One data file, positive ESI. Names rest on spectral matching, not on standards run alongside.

{"SpectrumId": "F1", "PrecMz": 228.1959, "PrecursorCharge": "1+", "masses": [55.0548, 67.0548, 69.0704, 81.0704, 83.0862, 95.0860, 97.1016, 109.1014, 175.1480, 219.7652], "heights": [20.3, 45.4, 20.5, 55.5, 45.0, 100.0, 23.6, 60.6, 34.2, 34.7], "annotation": ["C4H7+ (loss of C9H19NO2)", "C5H7+ (loss of C8H19NO2)", "C5H9+ (loss of C8H17NO2)", "C6H9+ (loss of C7H17NO2)", "C6H11+ (loss of C7H15NO2)", "C7H11+ (loss of C6H15NO2)", "C7H13+ (loss of C6H13NO2)", "C8H13+ (loss of C5H13NO2)", "C13H19+ (loss of 2 H2O + NH3)", ""]}
Result: Ion formula C13H26NO2+; adduct and structure open. Eluted at 4.4 min.

{"SpectrumId": "F2", "PrecMz": 216.1020, "PrecursorCharge": "1+", "masses": [68.0499, 80.0501, 80.9483, 91.0545, 103.0548, 107.0492, 131.0491, 168.0808, 170.0964, 216.1026], "heights": [8.7, 4.0, 5.4, 20.7, 20.1, 14.2, 17.6, 19.2, 100.0, 26.0], "annotation": ["C4H6N+ from *n1cccc1", "C5H6N+ (loss of C8H8O2)", "", "C7H7+ benzyl/tropylium", "C8H7+ (loss of C5H7NO2)", "C7H7O+ (loss of C6H7NO)", "C9H7O+ (loss of C4H7NO)", "C12H10N+ (loss of CH4O2)", "C12H12N+ (loss of CH2O2)", "precursor"]}
Result: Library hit: 3-phenyl-2-pyrrolylpropanoic acid; C13H13NO2; [M+H]+; O=C(O)C(Cc1ccccc1)n1cccc1. Eluted at 4.5 min.

{"SpectrumId": "F3", "PrecMz": 183.1743, "PrecursorCharge": "1+", "masses": [55.0549, 67.0548, 69.0703, 81.0704, 83.0859, 95.0859, 109.1014, 113.9641, 131.9743, 155.9743], "heights": [26.4, 41.0, 10.9, 36.0, 18.6, 100.0, 30.1, 17.1, 15.8, 10.3], "annotation": ["C4H7+ (loss of C8H16O)", "C5H7+ (loss of C7H16O)", "C5H9+ (loss of C7H14O)", "C6H9+ (loss of C6H14O)", "C6H11+ (loss of C6H12O)", "C7H11+ (loss of C5H12O)", "C8H13+ (loss of C4H10O)", "", "", ""]}
Result: Ion formula C12H23O+; adduct and structure open. Eluted at 4.5 min.
Structure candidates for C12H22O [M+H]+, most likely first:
0.05 dodec-6-en-2-one, CCCCCC=CCCCC(C)=O
0.95 not listed

{"SpectrumId": "F4", "PrecMz": 328.2482, "PrecursorCharge": "1+", "masses": [60.0451, 69.0704, 74.0968, 88.0394, 95.0857, 106.0501, 109.1017, 123.1171, 218.8772, 271.8763], "heights": [43.3, 5.7, 17.2, 14.9, 4.4, 100.0, 5.4, 6.2, 41.4, 5.1], "annotation": ["C2H6NO+", "C5H9+", "C4H12N+", "C3H6NO2+", "C7H11+", "C3H8NO3+", "C8H13+", "C9H15+", "", ""]}
Result: Likely formula C18H33NO4 ([M+H]+, ion C18H34NO4+). Eluted at 4.5 min.

{"SpectrumId": "F5", "PrecMz": 255.1591, "PrecursorCharge": "1+", "masses": [57.0706, 95.0860, 109.1015, 125.0964, 137.0961, 139.0753, 149.1324, 151.1481, 167.1429, 195.1378], "heights": [19.9, 9.6, 27.8, 7.9, 11.6, 19.4, 18.9, 19.3, 12.9, 100.0], "annotation": ["C4H9+ (loss of C10H14O4)", "C7H11+ (loss of C7H12O4)", "C8H13+ (loss of C6H10O4)", "C8H13O+ (loss of C6H10O3)", "C9H13O+ (loss of C5H10O3)", "C8H11O2+ (loss of C6H12O2)", "C11H17+ (loss of C3H6O4)", "C11H19+ (loss of C3H4O4)", "C11H19O+ (loss of C3H4O3)", "C12H19O2+ (loss of C2H4O2)"]}
Result: Likely formula C14H22O4 ([M+H]+, ion C14H23O4+). Eluted at 4.5 min.

{"SpectrumId": "F6", "PrecMz": 306.1368, "PrecursorCharge": "1+", "masses": [55.0550, 70.0405, 83.0859, 125.0153, 138.9948, 224.7935, 227.9562, 306.1355], "heights": [5.9, 59.6, 8.9, 100.0, 10.2, 5.6, 2.2, 25.4], "annotation": ["C4H7+", "", "C6H11+", "C7H6Cl+ (loss of C9H15N3O)", "C7H4ClO+ (loss of C9H17N3)", "", "", "precursor"]}
Result: Likely formula C16H20ClN3O ([M+H]+, ion C16H21ClN3O+). Class: Benzene and substituted derivatives. Eluted at 4.6 min.
Structure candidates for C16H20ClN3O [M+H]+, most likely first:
0.20 CC(C)(C1CC1)C(O)(Cn1cncn1)c1ccc(Cl)cc1
0.80 not listed

{"SpectrumId": "F7", "PrecMz": 333.0869, "PrecursorCharge": "1+", "masses": [152.0602, 229.0599, 234.1482, 259.0864, 287.0811, 293.8067, 303.3453, 305.0547, 305.0919, 333.0871], "heights": [4.5, 5.3, 5.0, 24.0, 37.9, 5.0, 4.4, 7.1, 100.0, 43.3], "annotation": ["", "", "", "C17H11N2O+ (loss of C2H2O3)", "C18H11N2O2+ (loss of CH2O2)", "", "", "", "C18H13N2O3+ (loss of CO)", "precursor"]}
Result: Likely formula C19H12N2O4 ([M+H]+, ion C19H13N2O4+). Class: Harmala alkaloids. Eluted at 4.6 min.
Structure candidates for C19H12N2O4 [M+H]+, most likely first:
0.18 O=C(O)c1cc2c([nH]c3ccccc32)c(C(=O)c2ccc(O)cc2)n1 (in silico)
0.82 not listed

{"SpectrumId": "F8", "PrecMz": 376.1293, "PrecursorCharge": "1+", "masses": [167.0609, 185.0708, 194.0719, 213.0658, 223.0744, 224.0815, 303.3429, 312.1125, 330.1231, 376.1277], "heights": [4.8, 96.3, 3.1, 50.9, 6.4, 7.0, 2.9, 9.0, 100.0, 19.9], "annotation": ["C11H7N2+", "C11H9N2O+ (loss of C10H9NO3)", "", "C12H9N2O2+ (loss of C9H9NO2)", "", "C13H10N3O+ (loss of C8H8O3)", "", "C20H14N3O+ (loss of CH2O2 + H2O)", "C20H16N3O2+ (loss of CH2O2)", "precursor"]}
Result: Likely formula C21H17N3O4 ([M+H]+, ion C21H18N3O4+). Eluted at 4.6 min.
Structure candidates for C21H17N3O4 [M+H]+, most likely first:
0.16 O=C(NC(Cc1ccc(O)cc1)C(=O)O)c1nccc2c1[nH]c1ccccc12 (in silico)
0.11 O=C(NC(Cc1ccc(O)cc1)C(=O)O)c1cc2c(cn1)[nH]c1ccccc12
0.73 not listed

{"SpectrumId": "F9", "PrecMz": 274.2012, "PrecursorCharge": "1+", "masses": [56.0501, 57.0705, 71.0861, 74.0606, 81.0704, 85.1016, 95.0859, 102.0552, 120.0656, 155.1428], "heights": [19.0, 10.9, 17.7, 62.0, 6.1, 8.6, 6.7, 53.3, 100.0, 5.2], "annotation": ["C3H6N+", "C4H9+", "C5H11+", "C3H8NO+", "C6H9+ (loss of C8H19NO4)", "C6H13+ (loss of C8H15NO4)", "C7H11+ (loss of C7H17NO4)", "C4H8NO2+ (loss of C10H20O2)", "C4H10NO3+ (loss of C10H18O)", "C10H19O+ (loss of C4H9NO3)"]}
Result: Likely formula C14H27NO4 ([M+H]+, ion C14H28NO4+). Class: Carboxylic acids and derivatives. Eluted at 4.6 min.
Structure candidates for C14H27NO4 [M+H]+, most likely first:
0.11 Thr-C10:0, CCCCCCCCCC(=O)NC(C(=O)O)C(C)O (in silico)
0.89 not listed

{"SpectrumId": "F10", "PrecMz": 260.1758, "PrecursorCharge": "1+", "masses": [70.0405, 91.0546, 114.0894, 119.0847, 260.1754], "heights": [100.0, 11.5, 2.1, 2.3, 5.7], "annotation": ["", "C7H7+ (loss of C8H15N3O)", "", "", "precursor"]}
Result: Likely formula C15H21N3O ([M+H]+, ion C15H22N3O+). Class: Benzene and substituted derivatives. Eluted at 4.7 min.

{"SpectrumId": "F11", "PrecMz": 342.2638, "PrecursorCharge": "1+", "masses": [55.0549, 56.0501, 69.0705, 74.0606, 74.0974, 102.0552, 120.0657, 163.0387, 224.7941], "heights": [6.1, 21.5, 6.7, 55.0, 7.4, 46.7, 100.0, 5.6, 15.7], "annotation": ["C4H7+", "C3H6N+", "C5H9+", "C3H8NO+", "", "C4H8NO2+", "C4H10NO3+", "", ""]}
Result: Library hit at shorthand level: FA 15:1 amide of threonine | C19H35NO4 | [M+H]+. Double-bond position and branching are not determined. Class: N-acyl amide. Eluted at 4.7 min.

{"SpectrumId": "F12", "PrecMz": 334.2014, "PrecursorCharge": "1+", "masses": [67.0547, 69.0704, 93.0700, 119.0491, 123.0443, 135.1171, 136.0756, 147.0439, 165.0544, 182.0810], "heights": [6.5, 7.8, 5.7, 9.1, 9.9, 5.9, 100.0, 7.1, 57.8, 51.1], "annotation": ["C5H7+", "C5H9+", "C7H9+", "C8H7O+", "C7H7O2+", "C10H15+ (loss of C9H13NO4)", "C8H10NO+ (loss of C11H18O3)", "C9H7O2+ (loss of C10H21NO2)", "C9H9O3+ (loss of C10H19NO)", "C9H12NO3+ (loss of C10H16O)"]}
Result: Likely formula C19H27NO4 ([M+H]+, ion C19H28NO4+). Class: Carboxylic acids and derivatives. Eluted at 4.7 min.

{"SpectrumId": "F13", "PrecMz": 219.1380, "PrecursorCharge": "1+", "masses": [57.0704, 82.9455, 95.0492, 107.0856, 109.0650, 163.0754, 173.1319, 177.1270, 203.1425, 219.1377], "heights": [9.4, 4.7, 6.7, 4.6, 4.9, 25.0, 6.7, 5.1, 6.5, 100.0], "annotation": ["C4H9+ (loss of C10H10O2)", "", "C6H7O+ (loss of C8H12O)", "C8H11+ (loss of C6H8O2)", "C7H9O+ (loss of C7H10O)", "C10H11O2+ (loss of C4H8)", "C13H17+ (loss of CH2O2)", "C12H17O+ (loss of C2H2O)", "", "precursor"]}
Result: Ion formula C14H19O2+; adduct and structure open. Eluted at 4.7 min.

{"SpectrumId": "F14", "PrecMz": 238.0993, "PrecursorCharge": "1+", "masses": [69.0704, 86.0970, 125.0154, 139.0308, 140.0261, 151.0311, 168.0211, 193.0779, 218.7781, 238.0991], "heights": [24.0, 23.1, 100.0, 33.3, 36.6, 16.8, 18.9, 29.6, 15.3, 73.2], "annotation": ["C5H9+ (loss of C8H8ClNO)", "C5H12N+ (loss of C8H5ClO)", "C7H6Cl+ (loss of C6H11NO)", "C8H8Cl+ (loss of C5H9NO)", "C7H7ClN+ (loss of C6H10O)", "C9H8Cl+ (loss of C4H9NO)", "C8H7ClNO+ (loss of C5H10)", "C12H14Cl+ (loss of CH3NO)", "", "precursor"]}
Result: Ion formula C13H17ClNO+; adduct and structure open. Eluted at 4.8 min.

{"SpectrumId": "F15", "PrecMz": 164.1071, "PrecursorCharge": "1+", "masses": [91.0546, 95.0491, 100.0251, 104.0498, 105.0704, 113.9638, 122.0603, 131.9743, 140.9826, 164.1069], "heights": [7.9, 5.7, 6.1, 13.6, 5.5, 6.9, 61.8, 8.1, 9.9, 100.0], "annotation": ["C7H7+ (loss of C3H7NO)", "C6H7O+ (loss of C4H7N)", "", "C7H6N+ (loss of C3H8O)", "C8H9+ (loss of C2H5NO)", "", "C7H8NO+ (loss of C3H6)", "", "", "precursor"]}
Result: Likely formula C10H13NO ([M+H]+, ion C10H14NO+). Eluted at 4.8 min.

{"SpectrumId": "F16", "PrecMz": 327.0861, "PrecursorCharge": "1+", "masses": [181.0127, 209.8734, 303.3404, 312.0622, 327.0861], "heights": [8.1, 5.5, 5.9, 79.7, 100.0], "annotation": ["C8H5O5+ (loss of C10H10O)", "", "", "C17H12O6+•", "precursor"]}
Result: Ion formula C18H15O6+; adduct and structure open. Eluted at 4.9 min.

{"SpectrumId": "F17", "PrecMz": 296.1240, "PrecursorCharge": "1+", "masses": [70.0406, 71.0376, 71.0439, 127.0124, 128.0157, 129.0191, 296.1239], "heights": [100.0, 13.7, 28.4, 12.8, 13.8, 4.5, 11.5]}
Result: Unassigned. Eluted at 4.9 min.

{"SpectrumId": "F18", "PrecMz": 244.2633, "PrecursorCharge": "1+", "masses": [57.0705, 62.0607, 71.0861, 85.1016, 90.0554, 226.2532, 244.2632], "heights": [33.4, 49.9, 26.3, 12.6, 5.1, 1.4, 100.0], "annotation": ["C4H9+ (loss of C11H25NO)", "C2H8NO+ (loss of C13H26)", "C5H11+ (loss of C10H23NO)", "C6H13+ (loss of C9H21NO)", "", "", "precursor"]}
Result: Likely formula C15H33NO ([M+H]+, ion C15H34NO+). Eluted at 5.0 min.
Structure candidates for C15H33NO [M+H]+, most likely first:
0.16 2-(tridecan-2-ylamino)ethanol, CCCCCCCCCCCC(C)NCCO
0.84 not listed

{"SpectrumId": "F19", "PrecMz": 362.2325, "PrecursorCharge": "1+", "masses": [71.0497, 95.0858, 110.8506, 120.0809, 148.1660, 166.0862, 196.9594, 200.0103, 224.7850, 327.6567], "heights": [16.6, 8.3, 4.4, 100.0, 5.0, 39.1, 3.9, 5.1, 10.3, 4.9], "annotation": ["C4H7O+", "C7H11+", "", "C8H10N+", "", "C9H12NO2+ (loss of C12H20O2)", "", "", "", ""]}
Result: Likely formula C21H31NO4 ([M+H]+, ion C21H32NO4+). Class: Carboxylic acids and derivatives. Eluted at 5.0 min.

{"SpectrumId": "F20", "PrecMz": 200.2372, "PrecursorCharge": "1+", "masses": [57.0706, 71.0861, 74.0968, 75.1004, 85.1016, 100.0755, 188.1446, 194.9441, 200.2374], "heights": [100.0, 79.6, 25.1, 9.0, 41.7, 6.1, 6.4, 7.8, 42.7], "annotation": ["C4H9+ (loss of C9H21N)", "C5H11+ (loss of C8H19N)", "C4H12N+ (loss of C9H18)", "", "C6H13+ (loss of C7H17N)", "", "", "", "precursor"]}
Result: Ion formula C13H30N+; adduct and structure open. Class: Organonitrogen compounds. Eluted at 5.0 min.

{"SpectrumId": "F21", "PrecMz": 258.2063, "PrecursorCharge": "1+", "masses": [57.0706, 86.0969, 109.1013, 127.1119, 132.1019], "heights": [29.5, 100.0, 2.2, 6.1, 46.9], "annotation": ["C4H9+", "C5H12N+ (loss of C9H16O3)", "C8H13+ (loss of C6H15NO3)", "C8H15O+ (loss of C6H13NO2)", "C6H14NO2+ (loss of C8H14O)"]}
Result: C14H27NO3, seen as [M+H]+. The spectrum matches Leu-C8:0, CCCCCCCC(=O)NC(CC(C)C)C(=O)O (MSI level 2). Isomers are not excluded. Eluted at 5.0 min.

{"SpectrumId": "F22", "PrecMz": 331.2016, "PrecursorCharge": "1+", "masses": [57.0706, 130.0655, 132.0806, 144.0805, 146.0599, 159.0917, 170.0597, 188.0705, 205.0972, 285.1951], "heights": [14.0, 6.6, 3.5, 4.3, 23.7, 44.7, 3.8, 100.0, 14.2, 3.7], "annotation": ["C4H9+ from *CCCC", "C9H8N+ indolylmethyl (quinolinium)", "C9H10N+ from *Cc1c[nH]c2ccccc12", "C10H10N+ (loss of C9H17NO3)", "C9H8NO+ (loss of C10H19NO2)", "C10H11N2+ tryptophan immonium", "C11H8NO+ (loss of C8H19NO2)", "C11H10NO2+ from *C(Cc1c[nH]c2ccccc12)C(=O)O", "C11H13N2O2+ from *NC(Cc1c[nH]c2ccccc12)C(=O)O", ""]}
Result: [M+H]+ of Trp-C8:0 (C19H26N2O3); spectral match. CCCCCCCC(=O)NC(Cc1c[nH]c2ccccc12)C(=O)O. Eluted at 5.1 min.

{"SpectrumId": "F23", "PrecMz": 300.2169, "PrecursorCharge": "1+", "masses": [56.0501, 69.0703, 74.0607, 81.0702, 83.0858, 102.0553, 120.0658, 121.1010, 220.1981, 220.2240], "heights": [17.3, 8.9, 46.9, 9.1, 7.2, 43.6, 100.0, 6.3, 11.0, 21.0], "annotation": ["C3H6N+", "C5H9+", "C3H8NO+", "C6H9+", "C6H11+", "C4H8NO2+ (loss of C12H22O2)", "C4H10NO3+ (loss of C12H20O)", "C9H13+ (loss of C7H17NO4)", "", ""]}
Result: Likely formula C16H29NO4 ([M+H]+, ion C16H30NO4+). Class: Carboxylic acids and derivatives. Eluted at 5.1 min.

{"SpectrumId": "F24", "PrecMz": 179.1429, "PrecursorCharge": "1+", "masses": [67.0549, 81.0702, 95.0496, 95.0861, 109.0648, 119.0853, 121.1008, 123.0806, 161.1315, 179.1430], "heights": [20.8, 11.1, 62.9, 23.5, 20.1, 12.3, 8.7, 25.3, 11.8, 100.0], "annotation": ["C5H7+ (loss of C7H12O)", "C6H9+ (loss of C6H10O)", "C6H7O+ (loss of C6H12)", "C7H11+ (loss of C5H8O)", "C7H9O+ (loss of C5H10)", "C9H11+ (loss of C3H8O)", "C9H13+ (loss of C3H6O)", "C8H11O+ (loss of C4H8)", "", "precursor"]}
Result: Ion formula C12H19O+; adduct and structure open. Eluted at 5.1 min.

{"SpectrumId": "F25", "PrecMz": 235.1692, "PrecursorCharge": "1+", "masses": [57.0342, 57.0705, 121.1015, 135.1169, 149.0964, 179.0706, 179.1064, 179.1427, 217.1581, 235.1689], "heights": [18.1, 100.0, 29.1, 8.5, 7.3, 31.2, 17.1, 36.1, 11.7, 83.3], "annotation": ["C3H5O+ (loss of C12H18O)", "C4H9+ (loss of C11H14O2)", "C9H13+ (loss of C6H10O2)", "C10H15+ (loss of C5H8O2)", "C10H13O+ (loss of C5H10O)", "", "C11H15O2+ (loss of C4H8)", "C12H19O+ (loss of C3H4O)", "C15H21O+ (loss of H2O)", "precursor"]}
Result: Likely formula C15H22O2 ([M+H]+, ion C15H23O2+). Eluted at 5.1 min.

{"SpectrumId": "F26", "PrecMz": 336.2166, "PrecursorCharge": "1+", "masses": [57.0706, 71.0861, 85.1016, 95.0859, 119.0493, 123.0442, 136.0757, 147.0440, 165.0545, 182.0811], "heights": [5.6, 8.2, 4.2, 4.2, 8.0, 10.4, 100.0, 7.4, 55.9, 46.7], "annotation": ["C4H9+ from *CCCC", "C5H11+ from *CCCCC", "C6H13+ from *CCCCCC", "C7H11+", "C8H7O+", "C7H7O2+", "C8H10NO+ tyrosine immonium", "C9H7O2+ (loss of C10H23NO2)", "C9H9O3+ from *C(Cc1ccc(O)cc1)C(=O)O", "C9H12NO3+ from *NC(Cc1ccc(O)cc1)C(=O)O"]}
Result: Level 2: C10:0 N-Acyl Tyrosine | C19H29NO4 | [M+H]+ | CCCCCCCCCC(=O)NC(Cc1ccc(O)cc1)C(=O)O. Eluted at 5.1 min.

{"SpectrumId": "F27", "PrecMz": 235.1326, "PrecursorCharge": "1+", "masses": [57.0343, 57.0706, 121.1015, 149.0959, 161.0598, 179.0704, 179.1066, 179.1426, 224.7837, 235.1332], "heights": [19.9, 100.0, 32.0, 9.1, 10.0, 36.5, 12.0, 35.7, 12.7, 33.0], "annotation": ["C3H5O+ (loss of C11H14O2)", "C4H9+ (loss of C10H10O3)", "C9H13+ (loss of C5H6O3)", "C10H13O+ (loss of C4H6O2)", "C10H9O2+ (loss of C4H10O)", "C10H11O3+ (loss of C4H8)", "C11H15O2+ (loss of C3H4O)", "C12H19O+ (loss of C2O2)", "", "precursor"]}
Result: Likely formula C14H18O3 ([M+H]+, ion C14H19O3+). Eluted at 5.1 min.

{"SpectrumId": "F28", "PrecMz": 268.2631, "PrecursorCharge": "1+", "masses": [57.0706, 58.0659, 71.0861, 84.0812, 85.1015, 86.0605, 100.0759, 175.7933, 212.1068, 268.2634], "heights": [10.4, 5.4, 10.4, 5.0, 3.8, 52.8, 20.4, 3.4, 4.2, 100.0], "annotation": ["C4H9+", "C3H8N+", "C5H11+ (loss of C12H23NO)", "C5H10N+ (loss of C12H24O)", "C6H13+ (loss of C11H21NO)", "C4H8NO+ (loss of C13H26)", "C5H10NO+ (loss of C12H24)", "", "", "precursor"]}
Result: Ion formula C17H34NO+; adduct and structure open. Eluted at 5.1 min.

{"SpectrumId": "F29", "PrecMz": 228.1958, "PrecursorCharge": "1+", "masses": [56.0501, 57.0705, 71.0862, 74.0606, 81.0703, 85.1014, 95.0859, 102.0918, 155.1429, 219.7630], "heights": [4.8, 10.6, 14.3, 100.0, 5.6, 7.0, 5.4, 2.4, 4.4, 14.9], "annotation": ["C3H6N+ (loss of C10H20O2)", "C4H9+ (loss of C9H17NO2)", "C5H11+ (loss of C8H15NO2)", "C3H8NO+ (loss of C10H18O)", "C6H9+ (loss of C7H17NO2)", "C6H13+ (loss of C7H13NO2)", "C7H11+ (loss of C6H15NO2)", "", "C10H19O+ (loss of C3H7NO)", ""]}
Result: Likely formula C13H25NO2 ([M+H]+, ion C13H26NO2+). Eluted at 5.1 min.

{"SpectrumId": "F30", "PrecMz": 332.3157, "PrecursorCharge": "1+", "masses": [57.0706, 70.0657, 71.0860, 88.0762, 102.0917, 150.1127, 221.1544, 270.2789, 314.3051, 332.3159], "heights": [4.9, 9.9, 3.8, 21.0, 12.8, 1.5, 3.6, 68.4, 5.7, 100.0], "annotation": ["C4H9+", "C4H8N+", "C5H11+", "C4H10NO+", "C5H12NO+", "", "", "C17H36NO+ (loss of C2H6O2)", "C19H40NO2+ (loss of H2O)", "precursor"]}
Result: Ion formula C19H42NO3+; adduct and structure open. Class: Organonitrogen compounds. Eluted at 5.1 min.

{"SpectrumId": "F31", "PrecMz": 258.2791, "PrecursorCharge": "1+", "masses": [57.0705, 58.0658, 71.0861, 76.0762, 85.1014, 86.0966, 224.7901, 258.2788], "heights": [18.2, 16.1, 14.8, 30.7, 7.0, 4.7, 8.9, 100.0], "annotation": ["C4H9+", "C3H8N+", "C5H11+ (loss of C11H25NO)", "C3H10NO+ (loss of C13H26)", "C6H13+ (loss of C10H23NO)", "C5H12N+ (loss of C11H24O)", "", "precursor"]}
Result: Likely formula C16H35NO ([M+H]+, ion C16H36NO+). Eluted at 5.1 min.

{"SpectrumId": "F32", "PrecMz": 313.2159, "PrecursorCharge": "1+", "masses": [95.0856, 135.1165, 145.1003, 148.1615, 159.1168, 298.1915, 313.2158], "heights": [4.8, 5.5, 12.4, 5.0, 66.4, 9.4, 100.0], "annotation": ["C7H11+", "C10H15+ (loss of C11H14O2)", "C11H13+ (loss of C10H16O2)", "", "C12H15+ (loss of C9H14O2)", "", "precursor"]}
Result: Ion formula C21H29O2+; adduct and structure open. Eluted at 5.2 min.

{"SpectrumId": "F33", "PrecMz": 286.2739, "PrecursorCharge": "1+", "masses": [57.0705, 58.0658, 70.0658, 71.0861, 86.0604, 100.0760, 118.0865, 268.2630, 286.2754], "heights": [5.8, 2.9, 2.2, 3.4, 14.7, 22.9, 3.7, 100.0, 30.2], "annotation": ["C4H9+", "", "", "", "C4H8NO+", "C5H10NO+ (loss of C12H26O)", "", "C17H34NO+ (loss of H2O)", "precursor"]}
Result: Likely formula C17H35NO2 ([M+H]+, ion C17H36NO2+). Eluted at 5.2 min.

{"SpectrumId": "F34", "PrecMz": 312.1128, "PrecursorCharge": "1+", "masses": [74.0969, 167.0600, 185.0708, 213.0655, 224.8013, 312.1128], "heights": [3.1, 5.8, 100.0, 35.8, 2.2, 29.1], "annotation": ["", "C11H7N2+ (loss of C9H7NO)", "C11H9N2O+ (loss of C9H5N)", "", "", "precursor"]}
Result: Likely formula C20H13N3O ([M+H]+, ion C20H14N3O+). Eluted at 5.3 min.
Structure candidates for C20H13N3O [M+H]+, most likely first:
0.16 (1H-Indol-3-yl)(9H-pyrido[3,4-b]indol-1-yl)methanone, O=C(c1c[nH]c2ccccc12)c1nccc2c1[nH]c1ccccc12
0.10 Marinoquinoline F, O=C(c1c[nH]c2ccccc12)c1nc2ccccc2c2cc[nH]c12
0.74 not listed

{"SpectrumId": "F35", "PrecMz": 330.3000, "PrecursorCharge": "1+", "masses": [57.0708, 74.0971, 87.0444, 88.0762, 102.0918, 219.8604, 270.2788, 330.3007], "heights": [4.7, 5.3, 100.0, 16.5, 9.7, 31.4, 62.5, 60.4], "annotation": ["C4H9+", "C4H12N+", "C4H7O2+", "C4H10NO+", "C5H12NO+", "", "C17H36NO+ (loss of C2H4O2)", "precursor"]}
Result: Ion formula C19H40NO3+; adduct and structure open. Eluted at 5.4 min.
Structure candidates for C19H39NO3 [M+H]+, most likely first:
0.14 CCCCCCCCCCCCCN(CCO)CCOC(C)=O (in silico)
0.86 not listed

{"SpectrumId": "F36", "PrecMz": 326.1497, "PrecursorCharge": "1+", "masses": [69.0704, 167.0602, 185.0707, 212.0816, 213.0656, 224.0818, 262.1333, 280.1440, 326.1494], "heights": [2.8, 2.6, 60.4, 9.0, 41.2, 3.4, 5.1, 100.0, 16.5], "annotation": ["", "", "C11H9N2O+ (loss of C7H11NO2)", "C12H10N3O+ (loss of C6H10O2)", "C12H9N2O2+ (loss of C6H11NO)", "", "C17H16N3+ (loss of CH2O2 + H2O)", "C17H18N3O+ (loss of CH2O2)", "precursor"]}
Result: Likely formula C18H19N3O3 ([M+H]+, ion C18H20N3O3+). Eluted at 5.4 min.
Structure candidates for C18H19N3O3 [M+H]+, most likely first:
0.05 CCC(C)C(NC(=O)c1cc2c(cn1)[nH]c1ccccc12)C(=O)O
0.04 CC(C)CC(NC(=O)c1nccc2c1[nH]c1ccccc12)C(=O)O (in silico)
0.03 CC(C)CC(NC(=O)c1cc2c(cn1)[nH]c1ccccc12)C(=O)O
0.88 not listed

{"SpectrumId": "F37", "PrecMz": 316.3208, "PrecursorCharge": "1+", "masses": [57.0705, 70.0657, 71.0861, 79.0774, 85.1016, 88.0761, 102.0915, 106.0864, 316.3203], "heights": [26.2, 9.7, 18.6, 1.0, 10.7, 24.2, 1.3, 49.4, 100.0], "annotation": ["C4H9+", "", "C5H11+", "", "C6H13+", "", "", "", "precursor"]}
Result: Ion formula C19H42NO2+; adduct and structure open. Eluted at 5.4 min.

{"SpectrumId": "F38", "PrecMz": 306.1365, "PrecursorCharge": "1+", "masses": [70.0405, 83.0860, 125.0153, 138.9946, 306.1363], "heights": [100.0, 2.7, 22.7, 3.3, 18.3], "annotation": ["", "", "C7H6Cl+ (loss of C9H15N3O)", "", "precursor"]}
Result: Likely formula C16H20ClN3O ([M+H]+, ion C16H21ClN3O+). Class: Benzene and substituted derivatives. Eluted at 5.4 min.
Structure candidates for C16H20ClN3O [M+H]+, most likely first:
0.20 CC(C)(C1CC1)C(O)(Cn1cncn1)c1ccc(Cl)cc1
0.80 not listed

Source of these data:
Sample origin: Bacillus subtilis
Instrument: Q Exactive HF
Study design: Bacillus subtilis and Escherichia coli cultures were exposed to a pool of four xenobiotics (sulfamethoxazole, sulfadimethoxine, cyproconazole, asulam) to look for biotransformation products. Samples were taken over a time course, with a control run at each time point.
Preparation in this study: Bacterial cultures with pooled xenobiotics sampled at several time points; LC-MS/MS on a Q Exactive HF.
This injection: method: Q Exactive HF; time: time point 6
Study: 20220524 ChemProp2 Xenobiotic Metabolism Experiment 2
